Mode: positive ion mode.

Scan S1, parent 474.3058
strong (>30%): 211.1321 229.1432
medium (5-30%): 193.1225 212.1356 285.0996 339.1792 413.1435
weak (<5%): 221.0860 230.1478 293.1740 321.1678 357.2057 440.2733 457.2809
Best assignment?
Likely formula C24H40O8 ([M+NH4]+, ion C24H44NO8+). Eluted at 6.8 min.
Peak formulas, by exact mass: 193.1225: C12H17O2+; 211.1321: C12H19O3+; 229.1432: C12H21O4+

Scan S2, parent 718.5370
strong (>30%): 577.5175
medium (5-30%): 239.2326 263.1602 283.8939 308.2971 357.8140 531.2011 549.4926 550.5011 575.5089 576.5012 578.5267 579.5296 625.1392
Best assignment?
Level 3: PE 34:1 | C39H76NO8P | [M+H]+. Eluted at 6.9 min.
Peak formulas, by exact mass: 577.5175: C37H69O4+; 578.5267: C33H73NO4P+

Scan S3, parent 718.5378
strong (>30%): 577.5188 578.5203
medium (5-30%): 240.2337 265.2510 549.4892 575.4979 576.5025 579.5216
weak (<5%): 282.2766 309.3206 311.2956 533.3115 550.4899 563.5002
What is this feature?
Fragments are those of a phosphatidylethanolamine. Mass fits PE 34:1, C39H76NO8P, as [M+H]+. Eluted at 7.8 min.
Peak formulas, by exact mass: 549.4892: C35H65O4+; 563.5002: C36H67O4+; 577.5188: C37H69O4+

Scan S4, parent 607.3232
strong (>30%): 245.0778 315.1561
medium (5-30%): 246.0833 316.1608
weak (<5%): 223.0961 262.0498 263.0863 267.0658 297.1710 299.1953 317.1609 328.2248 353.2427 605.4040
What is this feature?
Composition C34H48NaO8+; not identified further. Class: Benzene and substituted derivatives. Eluted at 7.3 min.
Peak formulas, by exact mass: 245.0778: C12H14NaO4+; 315.1561: C17H24NaO4+

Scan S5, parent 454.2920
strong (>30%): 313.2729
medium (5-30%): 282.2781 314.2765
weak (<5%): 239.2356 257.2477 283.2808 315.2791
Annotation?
lysophosphatidylethanolamine; LPE 16:0; C21H44NO7P; [M+H]+. Eluted at 6.5 min.
Peak formulas, by exact mass: 282.2781: C18H36NO+; 313.2729: C19H37O3+

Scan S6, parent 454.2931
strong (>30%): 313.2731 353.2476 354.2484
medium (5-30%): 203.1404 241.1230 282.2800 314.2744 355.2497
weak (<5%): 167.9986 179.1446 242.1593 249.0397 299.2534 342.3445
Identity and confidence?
LPE 16:0, C21H44NO7P, [M+H]+; lysophosphatidylethanolamine by its class-specific fragments. Eluted at 6.4 min.
Peak formulas, by exact mass: 241.1230: C16H17O2+; 282.2800: C18H36NO+; 313.2731: C19H37O3+

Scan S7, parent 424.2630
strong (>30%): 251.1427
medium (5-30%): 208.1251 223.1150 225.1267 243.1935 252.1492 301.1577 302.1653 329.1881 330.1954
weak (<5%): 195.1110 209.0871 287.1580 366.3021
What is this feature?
Likely formula C30H30O ([M+NH4]+, ion C30H34NO+). Eluted at 8.1 min.
Peak formulas, by exact mass: 225.1267: C16H17O+; 251.1427: C18H19O+; 301.1577: C22H21O+; 329.1881: C24H25O+
Chance of each structure for C30H30O [M+NH4]+: 2,4,6-tris(1-phenylethyl)phenol, CC(c1ccccc1)c1cc(C(C)c2ccccc2)c(O)c(C(C)c2ccccc2)c1: 29%; 2,3,6-tris(1-phenylethyl)phenol, CC(c1ccccc1)c1ccc(C(C)c2ccccc2)c(C(C)c2ccccc2)c1O: 8%; 2,4,5-tris(1-phenylethyl)phenol, CC(c1ccccc1)c1cc(C(C)c2ccccc2)c(C(C)c2ccccc2)cc1O: 7%; none of these: 56%

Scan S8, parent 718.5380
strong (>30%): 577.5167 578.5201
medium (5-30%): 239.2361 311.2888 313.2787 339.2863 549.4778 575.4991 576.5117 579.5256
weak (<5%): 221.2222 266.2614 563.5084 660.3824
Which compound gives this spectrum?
Level 3: PE 34:1 | C39H76NO8P | [M+H]+. Only the total of carbons and double bonds is known. Eluted at 7.8 min.
Peak formulas, by exact mass: 239.2361: C16H31O+; 576.5117: C33H71NO4P+; 577.5167: C37H69O4+

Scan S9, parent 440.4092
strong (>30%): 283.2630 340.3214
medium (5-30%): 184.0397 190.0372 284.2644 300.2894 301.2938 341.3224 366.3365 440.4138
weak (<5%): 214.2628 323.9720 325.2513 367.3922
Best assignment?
Likely formula C27H53NO3 ([M+H]+, ion C27H54NO3+). Class: Fatty Acyls. Eluted at 7.4 min.
Peak formulas, by exact mass: 283.2630: C18H35O2+; 300.2894: C18H38NO2+; 340.3214: C21H42NO2+; 366.3365: C23H44NO2+; 367.3922: C25H51O+; 440.4138: C27H54NO3+ (precursor)
Chance of each structure for C27H53NO3 [M+H]+: CCCCCCCCCCCCCCCC(=O)OCCN1C(C)(C)CC(O)CC1(C)C (in silico): 21%; none of these: 79%

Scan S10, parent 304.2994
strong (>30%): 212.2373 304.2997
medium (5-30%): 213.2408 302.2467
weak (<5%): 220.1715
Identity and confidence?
Composition C21H38N+; not identified further. Class: Benzene and substituted derivatives. Eluted at 6.5 min.
Peak formulas, by exact mass: 212.2373: C14H30N+; 304.2997: C21H38N+ (precursor)

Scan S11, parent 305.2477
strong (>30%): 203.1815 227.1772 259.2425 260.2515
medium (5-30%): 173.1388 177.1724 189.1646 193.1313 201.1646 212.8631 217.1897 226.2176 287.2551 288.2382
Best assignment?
Likely formula C20H32O2 ([M+H]+, ion C20H33O2+). Eluted at 8.1 min.
Peak formulas, by exact mass: 189.1646: C14H21+; 201.1646: C15H21+; 259.2425: C19H31+
Chance of each structure for C20H32O2 [M+H]+: 8(14)-Abietenic acid, CC(C)C1C=C2CCC3C(C)(C(=O)O)CCCC3(C)C2CC1: 35%; 8-Abietenic acid, CC(C)C1CCC2=C(CCC3C(C)(C(=O)O)CCCC23C)C1: 6%; CC(C)C1CCC2C(=CCC3C(C)(C(=O)O)CCCC23C)C1: 3%; none of these: 56%

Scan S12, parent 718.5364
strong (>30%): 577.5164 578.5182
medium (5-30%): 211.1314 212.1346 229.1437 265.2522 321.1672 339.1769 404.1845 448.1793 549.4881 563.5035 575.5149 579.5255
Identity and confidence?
phosphatidylethanolamine; PE 34:1; C39H76NO8P; [M+H]+. Sum composition; the individual chains are not resolved. Eluted at 7.3 min.
Peak formulas, by exact mass: 229.1437: C12H21O4+; 265.2522: C18H33O+; 549.4881: C35H65O4+; 563.5035: C36H67O4+; 575.5149: C34H72O4P+; 577.5164: C37H69O4+

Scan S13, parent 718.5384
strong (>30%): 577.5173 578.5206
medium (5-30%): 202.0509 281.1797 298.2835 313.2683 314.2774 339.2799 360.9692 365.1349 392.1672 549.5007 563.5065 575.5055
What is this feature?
Composition C39H77NO8P+; not identified further. Class: Glycerophospholipids. Eluted at 6.8 min.
Peak formulas, by exact mass: 365.1349: C15H26O8P+; 549.5007: C32H70O4P+; 575.5055: C37H67O4+; 577.5173: C37H69O4+

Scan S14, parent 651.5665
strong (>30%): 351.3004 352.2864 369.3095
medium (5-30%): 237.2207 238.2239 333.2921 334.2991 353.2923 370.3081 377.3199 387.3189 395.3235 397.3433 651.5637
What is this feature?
Likely formula C39H74N2O5 ([M+H]+, ion C39H75N2O5+). Class: Carboxylic acids and derivatives. Eluted at 7.9 min.
Peak formulas, by exact mass: 237.2207: C16H29O+; 351.3004: C21H39N2O2+; 352.2864: C24H36N2+•; 369.3095: C21H41N2O3+; 397.3433: C23H45N2O3+; 651.5637: C39H75N2O5+ (precursor)
Chance of each structure for C39H74N2O5 [M+H]+: CCCCCCCCC=CCCCCCCCC(=O)OC(CCCCCCCCCCCCC)CC(=O)NC(CCCN)C(=O)O (in silico): 8%; CCCCCCCCC=CCCCCCCCC(=O)OC(CCCCCCCC)CCCCCCC(=O)NC(CCCN)C(=O)O: 7%; none of these: 85%

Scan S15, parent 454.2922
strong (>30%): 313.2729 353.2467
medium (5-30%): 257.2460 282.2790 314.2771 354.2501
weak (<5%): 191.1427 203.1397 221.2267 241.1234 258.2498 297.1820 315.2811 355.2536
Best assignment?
lysophosphatidylethanolamine; LPE 16:0; C21H44NO7P; [M+H]+. Eluted at 6.4 min.
Peak formulas, by exact mass: 257.2460: C16H33O2+; 282.2790: C18H36NO+; 313.2729: C19H37O3+

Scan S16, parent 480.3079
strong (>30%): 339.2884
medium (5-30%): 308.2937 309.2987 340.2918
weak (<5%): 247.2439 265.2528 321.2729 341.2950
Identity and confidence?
Level 3: LPE 18:1 | C23H46NO7P | [M+H]+. Eluted at 6.6 min.
Peak formulas, by exact mass: 308.2937: C20H38NO+; 339.2884: C21H39O3+

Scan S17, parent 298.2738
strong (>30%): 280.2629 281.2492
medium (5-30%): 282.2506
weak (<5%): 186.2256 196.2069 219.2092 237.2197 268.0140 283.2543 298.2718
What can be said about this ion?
Composition C18H36NO2+; not identified further. Eluted at 7.0 min.
Peak formulas, by exact mass: 280.2629: C18H34NO+; 298.2718: C18H36NO2+ (precursor)

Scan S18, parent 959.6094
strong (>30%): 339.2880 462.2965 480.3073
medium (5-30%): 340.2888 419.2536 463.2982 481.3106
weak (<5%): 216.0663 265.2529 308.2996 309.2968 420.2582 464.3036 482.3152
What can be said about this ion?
Composition C46H93N2O14P2+; not identified further. Class: Glycerophospholipids. Eluted at 6.6 min.
Peak formulas, by exact mass: 339.2880: C21H39O3+; 462.2965: C23H45NO6P+; 480.3073: C23H47NO7P+

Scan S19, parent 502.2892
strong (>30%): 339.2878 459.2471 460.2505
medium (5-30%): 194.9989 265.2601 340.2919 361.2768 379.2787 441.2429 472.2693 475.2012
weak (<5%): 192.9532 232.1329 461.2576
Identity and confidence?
Likely formula C23H46NO7P ([M+Na]+, ion C23H46NNaO7P+). Class: Glycerophospholipids. Eluted at 6.6 min.
Peak formulas, by exact mass: 459.2471: C21H41NaO7P+

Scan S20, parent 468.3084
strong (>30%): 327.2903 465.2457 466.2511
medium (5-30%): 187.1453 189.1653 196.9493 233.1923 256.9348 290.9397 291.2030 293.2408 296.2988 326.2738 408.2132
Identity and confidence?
Lipid: LPE 17:0 (C22H46NO7P, [M+H]+). Eluted at 6.7 min.
Peak formulas, by exact mass: 327.2903: C20H39O3+

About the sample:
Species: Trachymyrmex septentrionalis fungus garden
Mass spectrometer: maXis
Study design: Fungus garden samples from the ant Trachymyrmex septentrionalis were collected at several sites and extracted for untargeted LC-MS/MS. The data serve as a test set for the Network Annotation Propagation tool, with no experimental comparison.
Run details: extract: dichloromethane/methanol; method: C18 reversed phase, ESI, maXis Q-TOF; material: fungus garden
Project: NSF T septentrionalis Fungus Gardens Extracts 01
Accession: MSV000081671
